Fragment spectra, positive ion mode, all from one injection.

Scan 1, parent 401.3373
ABUNDANT (over 30%): 72.081 [C4H10N+]; 401.338 [precursor]. LESS ABUNDANT (10 to 30%): 81.070 [C6H9+]; 95.086 [C7H11+]; 109.101 [C8H13+]; 276.123; 278.139; 365.317 [C22H41N2O2+ (loss of 2 H2O)]; 366.301 [C22H40NO3+ (loss of H2O + NH3)]; 383.327 [C22H43N2O3+ (loss of H2O)]. LOW ABUNDANCE (up to 10%): 55.055 [C4H7+]; 67.055 [C5H7+]; 70.065 [C4H8N+]; 93.070 [C7H9+]; 105.070 [C8H9+]; 107.086 [C8H11+]; 119.086 [C9H11+]; 121.101 [C9H13+]; 133.101 [C10H13+]; 135.117 [C10H15+]; 147.117 [C11H15+]; 161.132 [C12H17+]; 180.102 [C10H14NO2+]; 187.149 [C14H19+]; 242.175 [C13H24NO3+ (loss of C9H21NO)]; 267.232 [C17H31O2+ (loss of C5H14N2O2)]; 348.290 [C22H38NO2+ (loss of 2 H2O + NH3)]; 384.311 [C22H42NO4+ (loss of NH3)].
Ion C22H45N2O4+, likely [M+H]+ of C22H44N2O4; structure open. It comes off at 218 s.

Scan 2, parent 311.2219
ABUNDANT (over 30%): 81.070 [C6H9+]; 95.086 [C7H11+]; 121.102 [C9H13+ (loss of C9H18O4)]; 275.201 [C18H27O2+ (loss of 2 H2O)]; 293.211 [C18H29O3+ (loss of H2O)]. LESS ABUNDANT (10 to 30%): 67.055 [C5H7+]; 69.070 [C5H9+]; 79.054 [C6H7+]; 91.054 [C7H7+]; 93.070 [C7H9+]; 107.086 [C8H11+]; 109.101 [C8H13+]; 119.086 [C9H11+ (loss of C9H20O4)]; 131.086 [C10H11+ (loss of C8H20O4)]; 133.102 [C10H13+ (loss of C8H18O4)]; 135.117 [C10H15+ (loss of C8H16O4)]; 145.102 [C11H13+ (loss of C7H18O4)]; 147.117 [C11H15+ (loss of C7H16O4)]; 153.091 [C9H13O2+ (loss of C9H18O2)]; 159.117 [C12H15+ (loss of C6H16O4)]; 167.107 [C10H15O2+ (loss of C8H16O2)]; 257.190 [C18H25O+ (loss of 3 H2O)]; 276.204; 294.215. LOW ABUNDANCE (up to 10%): 83.086 [C6H11+]; 97.101 [C7H13+]; 139.112 [C9H15O+ (loss of C9H16O3)]; 265.216 [C17H29O2+ (loss of CH2O2)].
Composition C18H31O4+; not identified further. It comes off at 224 s.

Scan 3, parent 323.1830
ABUNDANT (over 30%): 323.183 [precursor]. LOW ABUNDANCE (up to 10%): 55.055 [C4H7+]; 69.070 [C5H9+]; 71.049 [C4H7O+]; 71.086 [C5H11+]; 81.070 [C6H9+]; 83.049 [C5H7O+]; 91.889; 95.086 [C7H11+]; 95.862; 97.065 [C6H9O+]; 97.101 [C7H13+]; 109.102 [C8H13+]; 121.102 [C9H13+]; 123.081 [C8H11O+]; 145.101 [C11H13+ (loss of C5H15NaO5)]; 164.071; 201.112 [C10H17O4+ (loss of C6H11NaO)]; 238.732.
Ion C16H28NaO5+, likely [M+Na]+ of C16H28O5; structure open. Another ion of the same compound would help confirm this. It comes off at 243 s.

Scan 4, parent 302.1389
ABUNDANT (over 30%): 175.039 [C10H7O3+ (loss of C7H13NO)]; 180.102 [C10H14NO2+ (loss of C7H6O2)]. LESS ABUNDANT (10 to 30%): 124.076 [C7H10NO+ (loss of C10H10O3)]; 176.043. LOW ABUNDANCE (up to 10%): 86.097 [C5H12N+]; 112.076 [C6H10NO+ (loss of C11H10O3)]; 181.106; 217.050 [C12H9O4+ (loss of C5H11N)]; 302.139 [precursor].
Ion C17H20NO4+, likely [M+H]+ of C17H19NO4; structure open. It comes off at 249 s.
Structure candidates for C17H19NO4 [M+H]+, most likely first: CC(=O)C(=Cc1ccc2c(c1)OCO2)C(=O)N1CCCCC1 (in silico): 15%; other: 85%

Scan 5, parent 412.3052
ABUNDANT (over 30%): 341.248 [C23H33O2+ (loss of H9NO3)]. LESS ABUNDANT (10 to 30%): 81.070 [C6H9+]; 93.070 [C7H9+]; 107.086 [C8H11+]; 133.102 [C10H13+]; 147.117 [C11H15+]; 228.106; 323.238 [C23H31O+ (loss of H11NO4)]; 342.252; 359.259 [C23H35O3+ (loss of 2 H2O + NH3)]. LOW ABUNDANCE (up to 10%): 69.070 [C5H9+]; 91.889; 95.086 [C7H11+]; 105.070 [C8H9+]; 118.086; 119.086 [C9H11+]; 121.102 [C9H13+]; 131.086 [C10H11+]; 145.102 [C11H13+]; 159.117 [C12H15+]; 171.117 [C13H15+]; 173.133 [C13H17+]; 185.133 [C14H17+]; 193.123 [C12H17O2+]; 231.138; 247.144; 281.226; 360.260.
Composition C23H42NO5+; not identified further. It comes off at 239 s.

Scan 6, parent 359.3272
ABUNDANT (over 30%): 72.081 [C4H10N+]; 324.290 [C20H38NO2+ (loss of H2O + NH3)]; 341.316 [C20H41N2O2+ (loss of H2O)]; 359.327 [precursor]. LESS ABUNDANT (10 to 30%): 67.055 [C5H7+]; 81.070 [C6H9+]; 95.086 [C7H11+]; 109.101 [C8H13+]; 123.117 [C9H15+]; 301.155; 325.293; 341.247; 342.320; 344.259. LOW ABUNDANCE (up to 10%): 69.070 [C5H9+]; 83.086 [C6H11+]; 93.070 [C7H9+]; 107.086 [C8H11+]; 121.102 [C9H13+]; 143.086 [C11H11+]; 147.081 [C10H11O+]; 151.076 [C9H11O2+]; 157.101 [C12H13+]; 215.143; 227.179; 306.279 [C20H36NO+ (loss of 2 H2O + NH3)]; 307.191; 342.301 [C20H40NO3+ (loss of NH3)].
Ion C20H43N2O3+, likely [M+H]+ of C20H42N2O3; structure open. It comes off at 237 s.
Structure candidates for C20H42N2O3 [M+H]+, most likely first: NCCCCNC(=O)CCCCCCCCC(O)CCCCCCO (in silico): 9%; NCCCCNC(=O)CCCCCCCC(O)CCCCCCCO (in silico): 7%; other: 84%

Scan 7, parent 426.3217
ABUNDANT (over 30%): 355.264 [C24H35O2+ (loss of H9NO3)]; 373.274 [C24H37O3+ (loss of 2 H2O + NH3)]. LESS ABUNDANT (10 to 30%): 55.055 [C4H7+]; 81.070 [C6H9+]; 93.070 [C7H9+]; 95.086 [C7H11+]; 105.070 [C8H9+]; 107.086 [C8H11+]; 109.102 [C8H13+]; 119.086 [C9H11+]; 121.102 [C9H13+]; 133.102 [C10H13+]; 135.117 [C10H15+]; 145.102 [C11H13+]; 147.117 [C11H15+]; 159.117 [C12H15+]; 161.133 [C12H17+]; 166.087 [C9H12NO2+]; 175.148 [C13H19+]; 180.102 [C10H14NO2+]; 183.117 [C14H15+]; 189.127 [C13H17O+]; 213.165 [C16H21+]; 221.154 [C14H21O2+]; 303.170; 337.254 [C24H33O+ (loss of H11NO4)]; 356.267; 374.277.
Composition C24H44NO5+; not identified further. It comes off at 231 s.

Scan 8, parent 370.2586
ABUNDANT (over 30%): 334.238 [C20H32NO3+ (loss of 2 H2O)]; 352.249 [C20H34NO4+ (loss of H2O)]. LESS ABUNDANT (10 to 30%): 91.889; 93.070 [C7H9+]; 107.086 [C8H11+]; 109.101 [C8H13+]; 121.101 [C9H13+]; 125.096 [C8H13O+]; 198.059; 317.211 [C20H29O3+ (loss of 2 H2O + NH3)]; 335.241; 353.249; 370.258 [precursor]. LOW ABUNDANCE (up to 10%): 81.070 [C6H9+]; 83.086 [C6H11+]; 91.054 [C7H7+]; 99.081 [C6H11O+]; 119.086 [C9H11+]; 131.086 [C10H11+]; 133.102 [C10H13+]; 145.102 [C11H13+]; 149.097 [C10H13O+]; 172.134 [C9H18NO2+ (loss of C11H18O3)]; 180.048; 181.052; 189.058; 317.176; 324.254 [C19H34NO3+ (loss of CH2O2)].
Composition C20H36NO5+; not identified further. It comes off at 233 s.

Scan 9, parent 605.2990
ABUNDANT (over 30%): 180.102 [C10H14NO2+]; 303.171 [C17H23N2O3+]. LESS ABUNDANT (10 to 30%): 124.076 [C7H10NO+]; 303.134 [C16H19N2O4+]. LOW ABUNDANCE (up to 10%): 166.087; 181.106; 243.113 [C14H15N2O2+]; 285.123 [C16H17N2O3+]; 287.140 [C16H19N2O3+]; 299.139 [C17H19N2O3+]; 301.155 [C17H21N2O3+]; 304.174; 305.150 [C16H21N2O4+].
Composition C33H41N4O7+; not identified further. It comes off at 224 s.

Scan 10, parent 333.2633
ABUNDANT (over 30%): 67.055 [C5H7+]; 81.070 [C6H9+]; 95.086 [C7H11+]; 109.101 [C8H13+]; 121.101 [C9H13+]; 279.232 [C18H31O2+ (loss of 3 H2O)]. LESS ABUNDANT (10 to 30%): 69.070 [C5H9+]; 79.054 [C6H7+]; 83.086 [C6H11+]; 93.070 [C7H9+]; 97.065 [C6H9O+]; 107.086 [C8H11+]; 109.065 [C7H9O+]; 119.086 [C9H11+]; 123.117 [C9H15+]; 133.102 [C10H13+]; 135.081 [C9H11O+ (loss of C9H26O4)]; 135.117 [C10H15+ (loss of C8H22O5)]; 137.133 [C10H17+ (loss of C8H20O5)]; 145.101 [C11H13+ (loss of C7H24O5)]; 149.133 [C11H17+ (loss of C7H20O5)]; 161.133 [C12H17+ (loss of C6H20O5)]; 173.133 [C13H17+ (loss of C5H20O5)]; 261.221 [C18H29O+ (loss of H8O4)]; 271.170; 280.235. LOW ABUNDANCE (up to 10%): 96.089; 111.081 [C7H11O+].
Composition C18H37O5+; not identified further. It comes off at 241 s.

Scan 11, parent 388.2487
ABUNDANT (over 30%): 123.044 [C7H7O2+]; 370.238 [C23H32NO3+ (loss of H2O)]; 388.249 [precursor]. LESS ABUNDANT (10 to 30%): 72.081 [C4H10N+]; 81.070 [C6H9+]; 98.060 [C5H8NO+]; 121.102 [C9H13+]; 149.060 [C9H9O2+]; 163.076 [C10H11O2+]; 248.201 [C16H26NO+ (loss of C7H8O3)]; 353.248; 371.240. LOW ABUNDANCE (up to 10%): 79.055 [C6H7+]; 81.034 [C5H5O+]; 93.070 [C7H9+]; 95.086 [C7H11+]; 105.070 [C8H9+]; 107.086 [C8H11+]; 109.102 [C8H13+]; 119.086 [C9H11+]; 133.066 [C9H9O+]; 135.117 [C10H15+]; 140.108 [C8H14NO+]; 145.102 [C11H13+]; 147.117 [C11H15+]; 164.107 [C10H14NO+]; 249.205; 271.170 [C18H23O2+ (loss of C5H11NO2)].
Ion C23H34NO4+, likely [M+H]+ of C23H33NO4; structure open. It comes off at 246 s.

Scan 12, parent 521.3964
ABUNDANT (over 30%): 84.081 [C5H10N+]; 129.103 [C6H13N2O+]; 130.087 [C6H12NO2+]; 147.113 [C6H15N2O2+]; 485.374 [C30H49N2O3+ (loss of 2 H2O)]; 503.385 [C30H51N2O4+ (loss of H2O)]; 521.396 [precursor]. LESS ABUNDANT (10 to 30%): 81.070 [C6H9+]; 91.890; 93.070 [C7H9+]; 95.086 [C7H11+]; 107.086 [C8H11+]; 109.102 [C8H13+]; 119.086 [C9H11+]; 123.081 [C8H11O+]; 133.102 [C10H13+]; 135.117 [C10H15+]; 148.004; 159.118 [C12H15+]; 166.087 [C9H12NO2+]; 175.149 [C13H19+]; 180.103 [C10H14NO2+]; 211.149 [C16H19+]; 229.159 [C16H21O+]; 249.125 [C13H17N2O3+]; 303.171; 321.258; 339.269.
Ion C30H53N2O5+, likely [M+H]+ of C30H52N2O5; structure open. It comes off at 229 s.

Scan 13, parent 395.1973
ABUNDANT (over 30%): 107.049 [C7H7O+]; 289.155 [C16H21N2O3+ (loss of C7H6O)]. LESS ABUNDANT (10 to 30%): 229.134 [C14H17N2O+ (loss of C9H10O3)]; 290.158. LOW ABUNDANCE (up to 10%): 69.070; 70.066 [C4H8N+]; 81.070 [C6H9+]; 86.097; 93.070; 95.049; 95.086; 100.076 [C5H10NO+]; 109.101 [C8H13+]; 131.086 [C10H11+]; 155.071 [C8H11O3+]; 230.138; 271.145 [C16H19N2O2+ (loss of C7H8O2)]; 272.128; 358.205; 395.198 [precursor].
Ion C23H27N2O4+, likely [M+H]+ of C23H26N2O4; structure open. It comes off at 247 s.

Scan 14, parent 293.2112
ABUNDANT (over 30%): 67.055 [C5H7+]; 81.070 [C6H9+]; 93.070 [C7H9+]; 95.086 [C7H11+ (loss of C11H18O3)]; 109.101 [C8H13+ (loss of C10H16O3)]; 121.102 [C9H13+ (loss of C9H16O3)]; 133.102 [C10H13+ (loss of C8H16O3)]; 275.201 [C18H27O2+ (loss of H2O)]; 293.211 [precursor]. LESS ABUNDANT (10 to 30%): 55.055 [C4H7+]; 69.070 [C5H9+]; 79.055 [C6H7+]; 83.086 [C6H11+]; 91.054 [C7H7+]; 97.101 [C7H13+ (loss of C11H16O3)]; 105.070 [C8H9+ (loss of C10H20O3)]; 107.086 [C8H11+ (loss of C10H18O3)]; 119.086 [C9H11+ (loss of C9H18O3)]; 131.086 [C10H11+ (loss of C8H18O3)]; 135.117 [C10H15+ (loss of C8H14O3)]; 145.102 [C11H13+ (loss of C7H16O3)]; 147.117 [C11H15+ (loss of C7H14O3)]; 149.096 [C10H13O+ (loss of C8H16O2)]; 151.112 [C10H15O+ (loss of C8H14O2)]; 153.091 [C9H13O2+ (loss of C9H16O)]; 159.117 [C12H15+ (loss of C6H14O3)]; 163.112 [C11H15O+ (loss of C7H14O2)]; 168.102.
Composition C18H29O3+; not identified further. It comes off at 224 s.

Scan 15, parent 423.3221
ABUNDANT (over 30%): 81.070 [C6H9+]; 114.092 [C6H12NO+]; 115.087 [C5H11N2O+]; 131.118 [C6H15N2O+]; 157.097 [C7H13N2O2+]; 257.190; 353.248; 371.259; 387.301 [C24H39N2O2+ (loss of 2 H2O)]; 405.312 [C24H41N2O3+ (loss of H2O)]. LESS ABUNDANT (10 to 30%): 67.055 [C5H7+]; 69.070 [C5H9+]; 72.081 [C4H10N+]; 93.070 [C7H9+]; 95.086 [C7H11+]; 107.086 [C8H11+]; 109.102 [C8H13+]; 119.086 [C9H11+]; 121.102 [C9H13+]; 131.086 [C10H11+]; 145.102 [C11H13+]; 147.117 [C11H15+]; 159.117 [C12H15+]; 229.195 [C17H25+ (loss of C7H18N2O4)]; 258.193; 335.237; 389.269; 406.315.
Ion C24H43N2O4+, likely [M+H]+ of C24H42N2O4; structure open. It comes off at 251 s.

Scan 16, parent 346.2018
ABUNDANT (over 30%): 86.097 [C5H12N+]; 346.202 [precursor]. LESS ABUNDANT (10 to 30%): 67.055 [C5H7+]; 69.070 [C5H9+]; 81.070 [C6H9+]; 84.081 [C5H10N+]; 93.070 [C7H9+]; 95.049 [C6H7O+]; 95.086 [C7H11+]; 107.086 [C8H11+]; 112.076 [C6H10NO+]; 121.102 [C9H13+]; 123.044 [C7H7O2+]; 139.112 [C9H15O+]; 149.060 [C9H9O2+ (loss of C11H19NO2)]; 180.139 [C11H18NO+ (loss of C9H10O3)]; 273.185 [C18H25O2+ (loss of C2H3NO2)]; 275.201 [C18H27O2+ (loss of C2HNO2)]; 291.195 [C18H27O3+ (loss of C2HNO)]; 328.191 [C20H26NO3+ (loss of H2O)]. LOW ABUNDANCE (up to 10%): 79.055 [C6H7+]; 97.101 [C7H13+]; 102.092 [C5H12NO+]; 105.070 [C8H9+]; 125.096 [C8H13O+]; 131.086 [C10H11+]; 201.092 [C13H13O2+ (loss of C7H15NO2)]; 203.128 [C10H19O4+ (loss of C10H9N)].
Composition C20H28NO4+; not identified further. It comes off at 217 s.

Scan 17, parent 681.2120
ABUNDANT (over 30%): 107.049 [C7H7O+]. LESS ABUNDANT (10 to 30%): 192.102; 199.076 [C13H11O2+]; 215.071 [C13H11O3+]. LOW ABUNDANCE (up to 10%): 108.053; 121.029 [C7H5O2+]; 123.044 [C7H7O2+]; 166.086; 180.103; 193.106; 194.118; 239.070 [C15H11O3+]; 251.071; 266.102; 303.171; 345.112 [C22H17O4+].
Composition C42H33O9+; not identified further. Likely class: 2-arylbenzofuran flavonoids. It comes off at 227 s.

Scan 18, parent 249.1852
ABUNDANT (over 30%): 93.070 [C7H9+ (loss of C9H16O2)]; 107.086 [C8H11+ (loss of C8H14O2)]; 121.101 [C9H13+ (loss of C7H12O2)]; 135.117 [C10H15+ (loss of C6H10O2)]; 249.185 [precursor]. LESS ABUNDANT (10 to 30%): 67.055 [C5H7+ (loss of C11H18O2)]; 79.055 [C6H7+ (loss of C10H18O2)]; 81.070 [C6H9+ (loss of C10H16O2)]; 83.086 [C6H11+ (loss of C10H14O2)]; 91.054 [C7H7+ (loss of C9H18O2)]; 95.086 [C7H11+ (loss of C9H14O2)]; 109.102 [C8H13+ (loss of C8H12O2)]; 119.086 [C9H11+ (loss of C7H14O2)]; 133.102 [C10H13+ (loss of C6H12O2)]; 137.097 [C9H13O+ (loss of C7H12O)]; 147.117 [C11H15+ (loss of C5H10O2)]; 149.133 [C11H17+ (loss of C5H8O2)]; 153.092 [C9H13O2+ (loss of C7H12)]; 167.144 [C11H19O+ (loss of C5H6O)]; 213.164 [C16H21+ (loss of 2 H2O)]; 231.175 [C16H23O+ (loss of H2O)]. LOW ABUNDANCE (up to 10%): 55.055 [C4H7+ (loss of C12H18O2)]; 69.070 [C5H9+ (loss of C11H16O2)]; 105.070 [C8H9+ (loss of C8H16O2)]; 131.086 [C10H11+ (loss of C6H14O2)]; 149.097 [C10H13O+ (loss of C6H12O)]; 151.112 [C10H15O+ (loss of C6H10O)]; 185.154 [C11H21O2+ (loss of C5H4)].
Composition C16H25O2+; not identified further. It comes off at 233 s.

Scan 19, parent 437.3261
ABUNDANT (over 30%): 95.086 [C7H11+]; 113.096; 213.164 [C16H21+]; 231.175; 347.274 [C26H35+ (loss of H10O5)]; 365.284 [C26H37O+ (loss of H8O4)]; 383.295 [C26H39O2+ (loss of 3 H2O)]; 401.305 [C26H41O3+ (loss of 2 H2O)]. LESS ABUNDANT (10 to 30%): 81.070; 107.086 [C8H11+]; 109.101 [C8H13+]; 121.102 [C9H13+]; 133.102 [C10H13+]; 135.117 [C10H15+]; 143.086 [C11H11+]; 145.101 [C11H13+]; 147.117 [C11H15+]; 157.102 [C12H13+]; 159.117 [C12H15+]; 161.133 [C12H17+]; 183.118 [C14H15+]; 239.180 [C18H23+ (loss of C8H22O5)]; 241.195; 251.180; 257.190; 366.288; 384.299; 402.308.
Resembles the [M+H]+ spectrum of 5beta-Bufol (CC(CCCC(C)(O)CO)C1CCC2C3C(O)CC4CC(O)CCC4(C)C3CC(O)C12C, m/z 453.3575); the precursor differs by -CH4. (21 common, 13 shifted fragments) So [M+H]+ of C26H44O5. The link is tentative. It comes off at 233 s.

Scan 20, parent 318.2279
ABUNDANT (over 30%): 81.070 [C6H9+]; 95.086 [C7H11+]; 201.164 [C15H21+ (loss of CH11NO5)]; 219.175 [C15H23O+ (loss of CH9NO4)]; 237.185 [C15H25O2+ (loss of CH7NO3)]. LESS ABUNDANT (10 to 30%): 67.055 [C5H7+]; 109.101 [C8H13+]; 121.102 [C9H13+ (loss of C7H19NO5)]; 123.117 [C9H15+ (loss of C7H17NO5)]; 135.117 [C10H15+ (loss of C6H17NO5)]; 137.097 [C9H13O+ (loss of C7H19NO4)]; 139.076 [C8H11O2+ (loss of C8H21NO3)]; 187.039; 188.047; 202.168; 235.042; 238.188; 247.170 [C16H23O2+ (loss of H9NO3)]; 265.180 [C16H25O3+ (loss of 2 H2O + NH3)]; 283.191 [C16H27O4+ (loss of H2O + NH3)]. LOW ABUNDANCE (up to 10%): 97.101 [C7H13+]; 119.086 [C9H11+ (loss of C7H21NO5)]; 133.101 [C10H13+ (loss of C6H19NO5)]; 145.101 [C11H13+ (loss of C5H19NO5)]; 153.091 [C9H13O2+ (loss of C7H19NO3)]; 155.107 [C9H15O2+ (loss of C7H17NO3)]; 181.123; 220.178.
Ion C16H32NO5+, likely [M+NH4]+ of C16H28O5; structure open. It comes off at 242 s.

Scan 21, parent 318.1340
ABUNDANT (over 30%): 201.055 [C12H9O3+ (loss of C5H11NO2)]. LESS ABUNDANT (10 to 30%): 194.118 [C11H16NO2+ (loss of C6H4O3)]; 202.059. LOW ABUNDANCE (up to 10%): 115.055; 143.050 [C10H7O+ (loss of C7H13NO4)]; 171.044 [C11H7O2+ (loss of C6H13NO3)]; 173.060; 229.134; 257.128; 274.144 [C16H20NO3+ (loss of CO2)]; 289.155.
Ion C17H20NO5+, likely [M+H]+ of C17H19NO5; structure open. It comes off at 226 s.
Structure candidates for C17H19NO5 [M+H]+, most likely first: CC(C)C(NC(=O)C=CC=Cc1ccc2c(c1)OCO2)C(=O)O: 23%; CC(CCNC(=O)C=CC=Cc1ccc2c(c1)OCO2)C(=O)O (in silico): 6%; other: 71%

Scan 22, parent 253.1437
ABUNDANT (over 30%): 137.060 [C8H9O2+ (loss of C6H12O2)]. LESS ABUNDANT (10 to 30%): 195.102 [C11H15O3+ (loss of C3H6O)]; 217.123 [C14H17O2+ (loss of 2 H2O)]; 235.133 [C14H19O3+ (loss of H2O)]. LOW ABUNDANCE (up to 10%): 87.044 [C4H7O2+ (loss of C10H14O2)]; 93.070 [C7H9+ (loss of C7H12O4)]; 95.086 [C7H11+ (loss of C7H10O4)]; 105.070 [C8H9+ (loss of C6H12O4)]; 107.086 [C8H11+ (loss of C6H10O4)]; 109.065 [C7H9O+ (loss of C7H12O3)]; 109.101 [C8H13+ (loss of C6H8O4)]; 111.081; 121.065 [C8H9O+ (loss of C6H12O3)]; 121.101; 123.081 [C8H11O+ (loss of C6H10O3)]; 125.060; 131.086 [C10H11+ (loss of C4H10O4)]; 133.101; 135.081 [C9H11O+ (loss of C5H10O3)]; 135.117 [C10H15+ (loss of C4H6O4)]; 138.064; 145.102; 171.117 [C13H15+ (loss of CH6O4)]; 175.112 [C12H15O+ (loss of C2H6O3)]; 189.128; 207.138 [C13H19O2+ (loss of CH2O2)]; 219.139; 237.149.
Ion C14H21O4+, likely [M+H]+ of C14H20O4; structure open. It comes off at 219 s.

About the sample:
Sample origin: Homo sapiens
MS platform: Q Exactive
Preparation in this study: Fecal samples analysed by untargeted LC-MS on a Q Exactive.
Clinical group: inflammatory bowel disease
Material: feces
Study: IBD Stool Samples Metabolomics
